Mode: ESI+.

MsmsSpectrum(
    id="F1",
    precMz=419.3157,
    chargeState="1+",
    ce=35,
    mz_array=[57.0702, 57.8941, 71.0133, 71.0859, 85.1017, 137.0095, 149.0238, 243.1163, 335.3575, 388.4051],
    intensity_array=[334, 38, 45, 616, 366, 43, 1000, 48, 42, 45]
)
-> Main product ions: 149.0238 C8H5O3+, 85.1017 C6H13+, 71.0859 C5H11+, 71.0133 C3H3O2+, 57.0702 C4H9+. Level 4: C26H42O4 | [M+H]+. Eluted at 786 s.

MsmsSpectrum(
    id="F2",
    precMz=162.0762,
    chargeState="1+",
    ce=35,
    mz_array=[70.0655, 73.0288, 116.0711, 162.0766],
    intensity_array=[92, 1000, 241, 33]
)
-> Main product ions: 116.0711 C5H10NO2+, 73.0288 C3H5O2+, 70.0655 C4H8N+. Composition C6H12NO4+; not identified further. Eluted at 784 s.

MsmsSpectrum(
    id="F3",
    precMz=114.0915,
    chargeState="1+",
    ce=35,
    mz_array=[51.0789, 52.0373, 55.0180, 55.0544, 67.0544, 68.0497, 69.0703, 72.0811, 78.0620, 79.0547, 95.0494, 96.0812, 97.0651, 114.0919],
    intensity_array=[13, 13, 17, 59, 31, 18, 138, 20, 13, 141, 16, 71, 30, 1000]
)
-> Assigned ions: 97.0651 C6H9O+, 96.0812 C6H10N+, 79.0547 C6H7+, 69.0703 C5H9+, 67.0544 C5H7+, 55.0544 C4H7+. Composition C6H12NO+; not identified further. Eluted at 785 s.

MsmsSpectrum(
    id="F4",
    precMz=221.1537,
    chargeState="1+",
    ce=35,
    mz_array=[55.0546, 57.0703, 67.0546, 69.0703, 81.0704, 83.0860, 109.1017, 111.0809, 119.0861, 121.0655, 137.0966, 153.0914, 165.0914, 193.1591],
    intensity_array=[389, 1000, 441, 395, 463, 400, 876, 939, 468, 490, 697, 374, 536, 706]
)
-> Fragments: 111.0809 C7H11O+, 57.0703 C4H9+. Composition C14H21O2+; not identified further. Eluted at 784 s.

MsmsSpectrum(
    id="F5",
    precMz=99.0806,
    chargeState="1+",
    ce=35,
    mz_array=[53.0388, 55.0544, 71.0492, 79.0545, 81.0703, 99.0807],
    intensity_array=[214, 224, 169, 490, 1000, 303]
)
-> Ion C6H11O+, likely [M+H]+ of C6H10O; structure open. Eluted at 786 s.
Possible structures for C6H10O [M+H]+ (probability): Cyclohexanone, O=C1CCCCC1 13%; 3-methylcyclopentanone, CC1CCC(=O)C1 8%; 4-hexen-3-one, CC=CC(=O)CC 7%; other 72%

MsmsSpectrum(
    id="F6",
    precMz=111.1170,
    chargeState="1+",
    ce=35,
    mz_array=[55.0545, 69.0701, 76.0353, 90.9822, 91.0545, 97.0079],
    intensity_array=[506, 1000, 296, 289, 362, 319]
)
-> Fragments: 69.0701 C5H9+, 55.0545 C4H7+. Composition C8H15+; not identified further. Eluted at 788 s.

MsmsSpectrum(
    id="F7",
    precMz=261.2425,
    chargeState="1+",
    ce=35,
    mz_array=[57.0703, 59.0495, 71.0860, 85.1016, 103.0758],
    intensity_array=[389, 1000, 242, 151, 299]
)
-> Fragment formulas: 59.0495 C3H7O+, 57.0703 C4H9+. Ion C15H33O3+, likely [M+H]+ of C15H32O3; structure open. Likely class: Organooxygen compounds. Eluted at 785 s.
Possible structures for C15H32O3 [M+H]+ (probability): 1-[2-(2-methoxyethoxy)ethoxy]decane, CCCCCCCCCCOCCOCCOC 45%; other 55%

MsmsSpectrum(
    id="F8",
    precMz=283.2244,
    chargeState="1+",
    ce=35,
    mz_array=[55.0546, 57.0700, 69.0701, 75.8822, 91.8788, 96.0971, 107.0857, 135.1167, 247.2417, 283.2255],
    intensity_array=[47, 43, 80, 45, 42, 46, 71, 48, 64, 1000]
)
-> Ion C15H32NaO3+, likely [M+Na]+ of C15H32O3; structure open. Likely class: Organooxygen compounds. Another ion of the same compound would help confirm this. Eluted at 787 s.

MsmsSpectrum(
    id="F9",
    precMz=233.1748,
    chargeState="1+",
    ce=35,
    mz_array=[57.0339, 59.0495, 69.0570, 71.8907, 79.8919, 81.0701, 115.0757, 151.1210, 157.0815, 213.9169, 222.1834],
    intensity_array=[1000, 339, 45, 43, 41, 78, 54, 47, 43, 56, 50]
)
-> Peaks explained: 115.0757 C6H11O2+, 81.0701 C6H9+, 59.0495 C3H7O+, 57.0339 C3H5O+. Composition C12H25O4+; not identified further. Eluted at 787 s.
Possible structures (probability): C=CCOCC(C)OCC(C)OCC(C)O as [M+H]+ 5%; Tetrapropylene glycol, CC(O)COC(C)COC(C)COC(C)CO as [M+H-H2O]+ 5%; other 90%

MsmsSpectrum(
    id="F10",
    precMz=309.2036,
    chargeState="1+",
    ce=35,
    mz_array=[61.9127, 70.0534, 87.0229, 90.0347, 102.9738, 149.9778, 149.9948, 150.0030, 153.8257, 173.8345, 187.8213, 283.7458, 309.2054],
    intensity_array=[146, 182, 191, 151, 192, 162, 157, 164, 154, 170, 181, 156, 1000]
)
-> No annotation. Eluted at 785 s.

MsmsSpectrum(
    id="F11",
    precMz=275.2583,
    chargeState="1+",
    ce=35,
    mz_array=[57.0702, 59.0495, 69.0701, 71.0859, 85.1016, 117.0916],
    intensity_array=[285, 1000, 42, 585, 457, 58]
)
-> Peaks explained: 85.1016 C6H13+, 71.0859 C5H11+, 59.0495 C3H7O+. Ion C16H35O3+, likely [M+H]+ of C16H34O3; structure open. Eluted at 787 s.
Possible structures for C16H34O3 [M+H]+ (probability): 1-(1-decoxypropan-2-yloxy)propan-2-ol, CCCCCCCCCCOCC(C)OCC(C)O 11%; CC(C)CCCC(C)CCOCC(C)OCC(C)O (in silico) 8%; other 81%

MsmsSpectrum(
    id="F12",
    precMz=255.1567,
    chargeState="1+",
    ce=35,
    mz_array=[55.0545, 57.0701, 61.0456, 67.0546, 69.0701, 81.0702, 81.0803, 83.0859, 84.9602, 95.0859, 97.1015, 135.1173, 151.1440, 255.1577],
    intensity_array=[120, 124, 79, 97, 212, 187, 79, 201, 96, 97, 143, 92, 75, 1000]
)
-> Composition C12H24NaO4+; not identified further. Another ion of the same compound would help confirm this. Eluted at 788 s.

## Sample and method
Sample origin: Vibrio cholerae
Acquired on: Thermo Fusion Orbitrap
Sample: method: rp pos; strain: N16961 background; material: bacterial cells; factor: mutanat; sample source: Bacterial origin
Project: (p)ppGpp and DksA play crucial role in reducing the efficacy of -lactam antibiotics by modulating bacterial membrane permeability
